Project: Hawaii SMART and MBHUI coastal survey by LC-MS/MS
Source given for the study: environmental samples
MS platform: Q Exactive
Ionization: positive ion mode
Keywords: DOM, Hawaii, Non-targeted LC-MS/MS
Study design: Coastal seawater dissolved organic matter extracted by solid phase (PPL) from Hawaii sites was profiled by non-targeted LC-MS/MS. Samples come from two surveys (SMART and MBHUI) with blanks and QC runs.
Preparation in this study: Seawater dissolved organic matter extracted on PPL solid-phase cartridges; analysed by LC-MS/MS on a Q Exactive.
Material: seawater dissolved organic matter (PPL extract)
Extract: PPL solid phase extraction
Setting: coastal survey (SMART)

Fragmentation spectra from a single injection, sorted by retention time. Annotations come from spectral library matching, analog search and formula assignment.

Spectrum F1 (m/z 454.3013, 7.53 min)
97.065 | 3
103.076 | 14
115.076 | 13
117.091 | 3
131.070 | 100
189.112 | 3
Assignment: Tentative composition C21H44NO9+.
Peaks: 103.076: C5H11O2+ | 115.076: C6H11O2+ | 131.070: C6H11O3+

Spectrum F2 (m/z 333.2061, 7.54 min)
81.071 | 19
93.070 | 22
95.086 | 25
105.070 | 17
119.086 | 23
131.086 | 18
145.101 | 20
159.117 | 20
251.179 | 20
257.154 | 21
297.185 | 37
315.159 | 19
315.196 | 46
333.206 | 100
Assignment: The ion is C20H29O4+.
Peaks: 81.071: C6H9+ | 93.070: C7H9+ | 95.086: C7H11+ | 105.070: C8H9+ | 119.086: C9H11+ | 131.086: C10H11+ | 145.101: C11H13+ | 159.117: C12H15+ | 251.179: C19H23+ (CH6O4 lost) | 257.154: C17H21O2+ (C3H8O2 lost) | 297.185: C20H25O2+ (2 H2O lost) | 315.196: C20H27O3+ (H2O lost) | 333.206: C20H29O4+ precursor

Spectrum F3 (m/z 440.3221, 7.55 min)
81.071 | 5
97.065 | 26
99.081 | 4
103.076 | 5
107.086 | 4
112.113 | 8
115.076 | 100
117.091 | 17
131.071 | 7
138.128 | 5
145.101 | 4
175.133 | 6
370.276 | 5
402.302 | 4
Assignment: Ion C21H46NO8+, likely [M+NH4]+ of C21H42O8; structure open. Likely class: Organooxygen compounds.
Peaks: 81.071: C6H9+ | 97.065: C6H9O+ | 103.076: C5H11O2+ | 107.086: C8H11+ | 115.076: C6H11O2+ | 117.091: C6H13O2+ | 131.071: C6H11O3+ | 145.101: C11H13+ | 175.133: C9H19O3+

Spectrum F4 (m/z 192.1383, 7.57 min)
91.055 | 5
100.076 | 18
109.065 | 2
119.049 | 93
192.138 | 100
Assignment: [M+H]+ of C12H17NO: DEET, CCN(CC)C(=O)c1cccc(C)c1, or an isomer much like it. Likely class: Benzene and substituted derivatives.
Peaks: 91.055: C7H7+ | 100.076: C5H10NO+ (C7H8 lost) | 119.049: C8H7O+ (C4H11N lost) | 192.138: C12H18NO+ precursor
Candidates for C12H17NO [M+H]+, with the chance of each: 0.47 DEET, CCN(CC)C(=O)c1cccc(C)c1 | 0.53 something else

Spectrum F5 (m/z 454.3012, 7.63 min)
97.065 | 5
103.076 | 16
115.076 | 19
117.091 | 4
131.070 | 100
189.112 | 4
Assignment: Tentative composition C21H44NO9+.
Peaks: 97.065: C6H9O+ | 103.076: C5H11O2+ | 115.076: C6H11O2+ | 131.070: C6H11O3+ | 189.112: C9H17O4+

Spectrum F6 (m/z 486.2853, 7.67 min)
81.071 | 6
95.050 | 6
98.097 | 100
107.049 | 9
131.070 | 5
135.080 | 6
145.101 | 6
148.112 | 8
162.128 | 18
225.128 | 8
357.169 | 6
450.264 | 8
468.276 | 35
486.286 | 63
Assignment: The ion is C28H40NO6+.
Peaks: 81.071: C6H9+ | 95.050: C6H7O+ | 98.097: C6H12N+ | 107.049: C7H7O+ | 131.070: C6H11O3+ | 135.080: C9H11O+ | 145.101: C11H13+ | 148.112: C10H14N+ | 162.128: C11H16N+ | 225.128: C16H17O+ | 450.264: C28H36NO4+ (2 H2O lost) | 468.276: C28H38NO5+ (H2O lost) | 486.286: C28H40NO6+ precursor

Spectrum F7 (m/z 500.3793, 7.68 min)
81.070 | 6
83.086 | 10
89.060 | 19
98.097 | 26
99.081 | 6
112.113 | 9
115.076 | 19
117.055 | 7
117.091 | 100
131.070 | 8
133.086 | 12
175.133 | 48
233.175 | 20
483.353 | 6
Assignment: The ion is C24H54NO9+. Likely class: Organooxygen compounds.
Peaks: 81.070: C6H9+ | 83.086: C6H11+ | 89.060: C4H9O2+ | 99.081: C6H11O+ | 115.076: C6H11O2+ | 117.055: C5H9O3+ | 117.091: C6H13O2+ | 131.070: C6H11O3+ | 133.086: C6H13O3+ | 175.133: C9H19O3+ | 233.175: C12H25O4+ | 483.353: C24H51O9+ (NH3 lost)

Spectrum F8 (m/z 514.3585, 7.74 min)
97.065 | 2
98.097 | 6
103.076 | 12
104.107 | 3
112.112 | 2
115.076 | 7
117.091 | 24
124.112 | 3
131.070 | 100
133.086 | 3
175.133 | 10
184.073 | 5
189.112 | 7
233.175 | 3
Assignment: Ion C24H52NO10+, likely [M+NH4]+ of C24H48O10; structure open.
Peaks: 103.076: C5H11O2+ | 115.076: C6H11O2+ | 117.091: C6H13O2+ | 131.070: C6H11O3+ | 175.133: C9H19O3+ | 189.112: C9H17O4+
Candidates for C24H48O10 [M+NH4]+, with the chance of each: 0.12 CC(O)COC(C)COC(C)COC(C)COC(C)COC(C)COC(C)COC(C)C(=O)O (in silico) | 0.07 CC(O)COC(C)COC(C)COC(C)C(=O)OC(C)COC(C)COC(C)COC(C)CO | 0.05 CC(O)COC(C)COC(C)COC(C)COC(C)COC(C)COC(C)COCCC(=O)O | 0.76 something else

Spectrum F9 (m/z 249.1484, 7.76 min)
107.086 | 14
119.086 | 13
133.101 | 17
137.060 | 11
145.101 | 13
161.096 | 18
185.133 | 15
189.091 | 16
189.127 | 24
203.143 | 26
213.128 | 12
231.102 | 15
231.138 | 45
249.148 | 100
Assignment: Ion C15H21O3+, likely [M+H]+ of C15H20O3; structure open. Likely class: Prenol lipids.
Peaks: 107.086: C8H11+ | 119.086: C9H11+ | 133.101: C10H13+ | 137.060: C8H9O2+ | 145.101: C11H13+ | 161.096: C11H13O+ (C4H8O2 lost) | 185.133: C14H17+ (CH2O2 + H2O lost) | 189.091: C12H13O2+ (C3H8O lost) | 189.127: C13H17O+ (C2H4O2 lost) | 203.143: C14H19O+ (CH2O2 lost) | 213.128: C15H17O+ (2 H2O lost) | 231.138: C15H19O2+ (H2O lost) | 249.148: C15H21O3+ precursor

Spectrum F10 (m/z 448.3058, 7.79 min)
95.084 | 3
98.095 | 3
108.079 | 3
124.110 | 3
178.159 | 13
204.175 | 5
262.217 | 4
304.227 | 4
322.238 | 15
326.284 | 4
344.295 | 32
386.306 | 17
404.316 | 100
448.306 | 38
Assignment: The ion is C26H42NO5+.
Peaks: 178.159: C12H20N+ | 204.175: C14H22N+ | 322.238: C19H32NO3+ | 344.295: C23H38NO+ | 386.306: C25H40NO2+ (CH2O3 lost) | 404.316: C25H42NO3+ (CO2 lost) | 448.306: C26H42NO5+ precursor

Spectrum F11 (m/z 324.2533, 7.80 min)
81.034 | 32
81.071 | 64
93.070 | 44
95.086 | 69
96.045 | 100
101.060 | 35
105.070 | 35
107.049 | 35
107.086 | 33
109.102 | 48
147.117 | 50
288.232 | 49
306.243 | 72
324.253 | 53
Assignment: The ion is C19H34NO3+.
Peaks: 81.034: C5H5O+ | 81.071: C6H9+ | 93.070: C7H9+ | 95.086: C7H11+ | 96.045: C5H6NO+ | 101.060: C5H9O2+ | 105.070: C8H9+ | 107.049: C7H7O+ | 107.086: C8H11+ | 109.102: C8H13+ | 147.117: C11H15+ | 288.232: C19H30NO+ (2 H2O lost) | 306.243: C19H32NO2+ (H2O lost) | 324.253: C19H34NO3+ precursor

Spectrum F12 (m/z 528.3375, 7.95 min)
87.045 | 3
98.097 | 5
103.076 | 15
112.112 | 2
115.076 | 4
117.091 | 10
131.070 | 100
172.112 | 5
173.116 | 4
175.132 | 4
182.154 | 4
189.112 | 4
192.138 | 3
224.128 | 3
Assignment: Ion C24H50NO11+, likely [M+NH4]+ of C24H46O11; structure open.
Peaks: 103.076: C5H11O2+ | 117.091: C6H13O2+ | 131.070: C6H11O3+ | 172.112: C12H14N+ | 189.112: C9H17O4+

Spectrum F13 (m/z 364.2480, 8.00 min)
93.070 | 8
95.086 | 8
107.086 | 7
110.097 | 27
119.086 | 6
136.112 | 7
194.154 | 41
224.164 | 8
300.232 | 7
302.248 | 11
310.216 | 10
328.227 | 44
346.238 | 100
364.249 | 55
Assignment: The ion is C21H34NO4+.
Peaks: 93.070: C7H9+ | 95.086: C7H11+ | 107.086: C8H11+ | 110.097: C7H12N+ | 119.086: C9H11+ | 136.112: C9H14N+ | 194.154: C12H20NO+ | 224.164: C13H22NO2+ | 300.232: C20H30NO+ (CH2O2 + H2O lost) | 302.248: C20H32NO+ (CH2O3 lost) | 310.216: C21H28NO+ (3 H2O lost) | 328.227: C21H30NO2+ (2 H2O lost) | 346.238: C21H32NO3+ (H2O lost) | 364.249: C21H34NO4+ precursor

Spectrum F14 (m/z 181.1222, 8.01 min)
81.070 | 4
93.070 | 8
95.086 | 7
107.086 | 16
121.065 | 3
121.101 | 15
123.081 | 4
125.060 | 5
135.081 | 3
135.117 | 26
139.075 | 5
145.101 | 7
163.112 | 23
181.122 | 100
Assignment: C11H16O2, seen as [M+H]+. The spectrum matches Dihydroactinidiolide, CC1(C)CCCC2(C)OC(=O)C=C12 (MSI level 2). (Benzofurans).
Peaks: 81.070: C6H9+ | 93.070: C7H9+ (C4H8O2 lost) | 95.086: C7H11+ (C4H6O2 lost) | 107.086: C8H11+ (C3H6O2 lost) | 121.065: C8H9O+ (C3H8O lost) | 121.101: C9H13+ (C2H4O2 lost) | 123.081: C8H11O+ (C3H6O lost) | 125.060: C7H9O2+ (C4H8 lost) | 135.117: C10H15+ (CH2O2 lost) | 139.075: C8H11O2+ (C3H6 lost) | 145.101: C11H13+ (2 H2O lost) | 163.112: C11H15O+ (H2O lost) | 181.122: C11H17O2+ precursor

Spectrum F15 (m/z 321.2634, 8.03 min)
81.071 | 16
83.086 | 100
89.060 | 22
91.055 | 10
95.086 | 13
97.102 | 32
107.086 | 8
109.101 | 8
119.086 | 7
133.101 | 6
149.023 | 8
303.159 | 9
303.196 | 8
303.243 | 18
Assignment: Ion C17H37O5+, likely [M+H]+ of C17H36O5; structure open.
Peaks: 81.071: C6H9+ | 83.086: C6H11+ | 91.055: C7H7+ | 95.086: C7H11+ | 97.102: C7H13+ | 107.086: C8H11+ | 109.101: C8H13+ | 119.086: C9H11+ | 133.101: C10H13+

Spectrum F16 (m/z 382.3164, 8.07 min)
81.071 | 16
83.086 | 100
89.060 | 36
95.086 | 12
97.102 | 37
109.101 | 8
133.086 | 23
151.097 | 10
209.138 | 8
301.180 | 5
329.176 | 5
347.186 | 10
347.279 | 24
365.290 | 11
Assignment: Ion C19H44NO6+, likely [M+NH4]+ of C19H40O6; structure open.
Peaks: 81.071: C6H9+ | 83.086: C6H11+ | 89.060: C4H9O2+ | 95.086: C7H11+ | 97.102: C7H13+ | 109.101: C8H13+ | 133.086: C6H13O3+ | 151.097: C6H15O4+ | 209.138: C9H21O5+ | 347.279: C19H39O5+ (H2O + NH3 lost) | 365.290: C19H41O6+ (NH3 lost)

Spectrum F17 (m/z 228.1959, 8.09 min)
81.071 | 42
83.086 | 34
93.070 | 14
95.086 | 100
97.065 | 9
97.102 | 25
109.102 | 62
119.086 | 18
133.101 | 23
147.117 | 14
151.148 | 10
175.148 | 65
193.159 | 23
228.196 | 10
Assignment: The ion is C13H26NO2+. Likely class: Fatty Acyls.
Peaks: 81.071: C6H9+ | 83.086: C6H11+ | 93.070: C7H9+ | 95.086: C7H11+ | 97.065: C6H9O+ | 97.102: C7H13+ | 109.102: C8H13+ | 119.086: C9H11+ | 133.101: C10H13+ (C3H13NO2 lost) | 147.117: C11H15+ (C2H11NO2 lost) | 151.148: C11H19+ (C2H7NO2 lost) | 175.148: C13H19+ (2 H2O + NH3 lost) | 193.159: C13H21O+ (H2O + NH3 lost) | 228.196: C13H26NO2+ precursor

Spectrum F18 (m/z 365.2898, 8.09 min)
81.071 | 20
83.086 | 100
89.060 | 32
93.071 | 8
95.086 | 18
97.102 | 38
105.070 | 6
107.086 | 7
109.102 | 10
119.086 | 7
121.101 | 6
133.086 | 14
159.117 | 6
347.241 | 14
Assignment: Ion C19H41O6+, likely [M+H]+ of C19H40O6; structure open.
Peaks: 81.071: C6H9+ | 83.086: C6H11+ | 89.060: C4H9O2+ | 93.071: C7H9+ | 95.086: C7H11+ | 97.102: C7H13+ | 105.070: C8H9+ | 107.086: C8H11+ | 109.102: C8H13+ | 119.086: C9H11+ | 121.101: C9H13+ | 133.086: C6H13O3+ | 159.117: C12H15+

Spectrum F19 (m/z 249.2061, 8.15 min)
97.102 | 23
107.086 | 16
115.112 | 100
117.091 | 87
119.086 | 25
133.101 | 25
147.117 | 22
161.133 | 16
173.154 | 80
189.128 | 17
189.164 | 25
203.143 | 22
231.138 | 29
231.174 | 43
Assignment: Ion C13H29O4+, likely [M+H]+ of C13H28O4; structure open. Likely class: Organooxygen compounds.
Peaks: 97.102: C7H13+ | 107.086: C8H11+ | 115.112: C7H15O+ | 117.091: C6H13O2+ | 119.086: C9H11+ | 133.101: C10H13+ | 147.117: C11H15+ | 161.133: C12H17+ (CH12O4 lost) | 173.154: C10H21O2+ (C3H8O2 lost)

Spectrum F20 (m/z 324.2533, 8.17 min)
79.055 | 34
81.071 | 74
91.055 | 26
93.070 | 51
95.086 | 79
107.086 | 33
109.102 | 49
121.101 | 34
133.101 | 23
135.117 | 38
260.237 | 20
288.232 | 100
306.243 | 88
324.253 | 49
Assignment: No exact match. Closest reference: rosiptor, C=C1CCC2C(CN)C(C3(C)CCC(O)CC3CO)CCC12C ([M+H]+ 322.2741), shifted by +1.9793 (+O -CH2). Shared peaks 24, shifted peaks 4. That gives C19H33NO3 ([M+H]+). The link is tentative.
Peaks: 79.055: C6H7+ | 81.071: C6H9+ | 91.055: C7H7+ | 93.070: C7H9+ | 95.086: C7H11+ | 107.086: C8H11+ | 109.102: C8H13+ | 121.101: C9H13+ | 133.101: C10H13+ | 135.117: C10H15+ | 288.232: C19H30NO+ (2 H2O lost) | 306.243: C19H32NO2+ (H2O lost) | 324.253: C19H34NO3+ precursor

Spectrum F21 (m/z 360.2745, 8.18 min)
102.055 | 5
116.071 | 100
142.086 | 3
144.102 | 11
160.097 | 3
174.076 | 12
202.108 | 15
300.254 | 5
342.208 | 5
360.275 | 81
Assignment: The ion is C19H38NO5+. Likely class: Carboxylic acids and derivatives.
Peaks: 102.055: C4H8NO2+ | 116.071: C5H10NO2+ | 144.102: C7H14NO2+ | 174.076: C7H12NO4+ | 202.108: C9H16NO4+ | 300.254: C17H34NO3+ (C2H4O2 lost) | 360.275: C19H38NO5+ precursor
Candidates for C19H37NO5 [M+H]+, with the chance of each: 0.30 3-[2-carboxyethyl(3-decoxypropyl)amino]propanoic acid, CCCCCCCCCCOCCCN(CCC(=O)O)CCC(=O)O | 0.15 CC(C)CCCCCCCOCCCN(CCC(=O)O)CCC(=O)O | 0.55 something else

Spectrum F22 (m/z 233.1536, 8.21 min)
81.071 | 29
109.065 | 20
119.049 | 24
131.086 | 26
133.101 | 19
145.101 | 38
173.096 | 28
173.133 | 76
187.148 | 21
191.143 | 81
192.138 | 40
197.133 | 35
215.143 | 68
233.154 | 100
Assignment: The ion is C15H21O2+.
Peaks: 81.071: C6H9+ | 109.065: C7H9O+ | 119.049: C8H7O+ | 131.086: C10H11+ | 133.101: C10H13+ | 145.101: C11H13+ (C4H8O2 lost) | 173.096: C12H13O+ (C3H8O lost) | 173.133: C13H17+ (C2H4O2 lost) | 187.148: C14H19+ (CH2O2 lost) | 191.143: C13H19O+ (C2H2O lost) | 197.133: C15H17+ (2 H2O lost) | 215.143: C15H19O+ (H2O lost) | 233.154: C15H21O2+ precursor

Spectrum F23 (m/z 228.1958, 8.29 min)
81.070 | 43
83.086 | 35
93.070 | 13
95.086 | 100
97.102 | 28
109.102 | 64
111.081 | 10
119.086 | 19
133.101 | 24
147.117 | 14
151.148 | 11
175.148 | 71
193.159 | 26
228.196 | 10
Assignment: The ion is C13H26NO2+. Likely class: Fatty Acyls.
Peaks: 81.070: C6H9+ | 83.086: C6H11+ | 93.070: C7H9+ | 95.086: C7H11+ | 97.102: C7H13+ | 109.102: C8H13+ | 111.081: C7H11O+ | 119.086: C9H11+ | 133.101: C10H13+ (C3H13NO2 lost) | 147.117: C11H15+ (C2H11NO2 lost) | 151.148: C11H19+ (C2H7NO2 lost) | 175.148: C13H19+ (2 H2O + NH3 lost) | 193.159: C13H21O+ (H2O + NH3 lost) | 228.196: C13H26NO2+ precursor

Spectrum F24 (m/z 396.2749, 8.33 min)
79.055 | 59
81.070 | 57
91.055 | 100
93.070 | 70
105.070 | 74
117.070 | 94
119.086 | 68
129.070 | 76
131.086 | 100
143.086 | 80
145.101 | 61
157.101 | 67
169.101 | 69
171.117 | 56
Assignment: The ion is C22H38NO5+.
Peaks: 79.055: C6H7+ | 81.070: C6H9+ | 91.055: C7H7+ | 93.070: C7H9+ | 105.070: C8H9+ | 117.070: C9H9+ | 119.086: C9H11+ | 129.070: C10H9+ | 131.086: C10H11+ | 143.086: C11H11+ | 145.101: C11H13+ | 157.101: C12H13+ | 169.101: C13H13+ | 171.117: C13H15+

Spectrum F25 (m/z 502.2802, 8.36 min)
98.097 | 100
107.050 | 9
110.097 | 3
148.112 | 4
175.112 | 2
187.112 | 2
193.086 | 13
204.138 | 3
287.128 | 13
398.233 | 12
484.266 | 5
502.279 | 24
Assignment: The ion is C28H40NO7+.
Peaks: 98.097: C6H12N+ | 107.050: C7H7O+ | 193.086: C11H13O3+ | 287.128: C17H19O4+ | 398.233: C24H32NO4+ | 502.279: C28H40NO7+ precursor

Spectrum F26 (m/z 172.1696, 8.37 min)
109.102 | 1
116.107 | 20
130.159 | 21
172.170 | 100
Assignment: Ion C10H22NO+, likely [M+H]+ of C10H21NO; structure open. Likely class: Carboxylic acids and derivatives.
Peaks: 109.102: C8H13+ (C2H9NO lost) | 116.107: C6H14NO+ (C4H8 lost) | 130.159: C8H20N+ (C2H2O lost) | 172.170: C10H22NO+ precursor
Candidates for C10H21NO [M+H]+, with the chance of each: 0.17 N,N-Dibutylacetamide, CCCCN(CCCC)C(C)=O | 0.83 something else

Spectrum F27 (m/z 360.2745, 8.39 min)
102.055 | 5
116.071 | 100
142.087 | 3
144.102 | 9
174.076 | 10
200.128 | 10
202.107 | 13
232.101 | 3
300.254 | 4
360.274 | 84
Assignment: The ion is C19H38NO5+. Likely class: Carboxylic acids and derivatives.
Peaks: 102.055: C4H8NO2+ | 116.071: C5H10NO2+ | 144.102: C7H14NO2+ | 174.076: C7H12NO4+ | 200.128: C10H18NO3+ | 202.107: C9H16NO4+ | 300.254: C17H34NO3+ (C2H4O2 lost) | 360.274: C19H38NO5+ precursor

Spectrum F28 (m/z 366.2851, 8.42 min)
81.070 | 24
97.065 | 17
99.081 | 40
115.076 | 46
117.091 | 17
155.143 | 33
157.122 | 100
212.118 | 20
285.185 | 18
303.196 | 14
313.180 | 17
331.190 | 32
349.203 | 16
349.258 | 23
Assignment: Ion C18H40NO6+, likely [M+NH4]+ of C18H36O6; structure open.
Peaks: 81.070: C6H9+ | 97.065: C6H9O+ | 99.081: C6H11O+ | 115.076: C6H11O2+ | 117.091: C6H13O2+ | 155.143: C10H19O+ | 157.122: C9H17O2+

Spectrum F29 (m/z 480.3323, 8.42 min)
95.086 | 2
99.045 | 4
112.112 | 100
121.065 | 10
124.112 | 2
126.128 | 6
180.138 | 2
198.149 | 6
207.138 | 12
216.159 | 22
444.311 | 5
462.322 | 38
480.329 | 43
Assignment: The ion is C27H46NO6+. Likely class: Steroids and steroid derivatives.
Peaks: 99.045: C5H7O2+ | 112.112: C7H14N+ | 121.065: C8H9O+ | 126.128: C8H16N+ | 198.149: C11H20NO2+ | 207.138: C13H19O2+ | 216.159: C11H22NO3+ | 444.311: C27H42NO4+ (2 H2O lost) | 462.322: C27H44NO5+ (H2O lost) | 480.329: C27H46NO6+ precursor

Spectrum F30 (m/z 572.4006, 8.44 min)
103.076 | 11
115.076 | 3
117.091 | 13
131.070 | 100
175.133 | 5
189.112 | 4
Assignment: Ion C27H58NO11+, likely [M+NH4]+ of C27H54O11; structure open. Likely class: Organooxygen compounds.
Peaks: 103.076: C5H11O2+ | 117.091: C6H13O2+ | 131.070: C6H11O3+ | 175.133: C9H19O3+ | 189.112: C9H17O4+
Candidates for C27H54O11 [M+NH4]+, with the chance of each: 0.21 CC(O)COC(C)COC(C)COC(C)COC(C)COC(C)COC(C)COC(C)COC(C)C(=O)O (in silico) | 0.06 CC(O)COC(C)COC(C)COC(C)C(=O)OC(C)COC(C)COC(C)COC(C)COC(C)CO | 0.04 CC(O)COC(C)COC(C)COC(C)COC(C)COC(C)COC(C)COC(C)COCCC(=O)O | 0.69 something else

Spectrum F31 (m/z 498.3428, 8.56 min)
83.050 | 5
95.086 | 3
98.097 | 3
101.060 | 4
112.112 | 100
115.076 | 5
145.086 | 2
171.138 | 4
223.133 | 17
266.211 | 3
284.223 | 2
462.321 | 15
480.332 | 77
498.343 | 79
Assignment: Ion C27H48NO7+, likely [M+H]+ of C27H47NO7; structure open. Likely class: Steroids and steroid derivatives.
Peaks: 83.050: C5H7O+ | 112.112: C7H14N+ | 115.076: C6H11O2+ | 223.133: C13H19O3+ | 462.321: C27H44NO5+ (2 H2O lost) | 480.332: C27H46NO6+ (H2O lost) | 498.343: C27H48NO7+ precursor

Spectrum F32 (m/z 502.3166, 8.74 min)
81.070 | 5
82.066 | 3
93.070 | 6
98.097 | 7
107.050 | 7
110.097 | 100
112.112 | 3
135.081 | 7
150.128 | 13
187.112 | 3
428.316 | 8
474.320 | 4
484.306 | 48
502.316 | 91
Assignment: The ion is C29H44NO6+.
Peaks: 81.070: C6H9+ | 93.070: C7H9+ | 98.097: C6H12N+ | 107.050: C7H7O+ | 110.097: C7H12N+ | 135.081: C9H11O+ | 150.128: C10H16N+ | 428.316: C27H42NO3+ (C2H2O3 lost) | 484.306: C29H42NO5+ (H2O lost) | 502.316: C29H44NO6+ precursor

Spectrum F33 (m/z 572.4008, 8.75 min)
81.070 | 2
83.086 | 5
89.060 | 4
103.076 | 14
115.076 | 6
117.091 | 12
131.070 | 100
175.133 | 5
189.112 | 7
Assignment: Ion C27H58NO11+, likely [M+NH4]+ of C27H54O11; structure open. Likely class: Organooxygen compounds.
Peaks: 83.086: C6H11+ | 103.076: C5H11O2+ | 115.076: C6H11O2+ | 117.091: C6H13O2+ | 131.070: C6H11O3+ | 175.133: C9H19O3+ | 189.112: C9H17O4+
Candidates for C27H54O11 [M+NH4]+, with the chance of each: 0.21 CC(O)COC(C)COC(C)COC(C)COC(C)COC(C)COC(C)COC(C)COC(C)C(=O)O (in silico) | 0.06 CC(O)COC(C)COC(C)COC(C)C(=O)OC(C)COC(C)COC(C)COC(C)COC(C)CO | 0.04 CC(O)COC(C)COC(C)COC(C)COC(C)COC(C)COC(C)COC(C)COCCC(=O)O | 0.69 something else
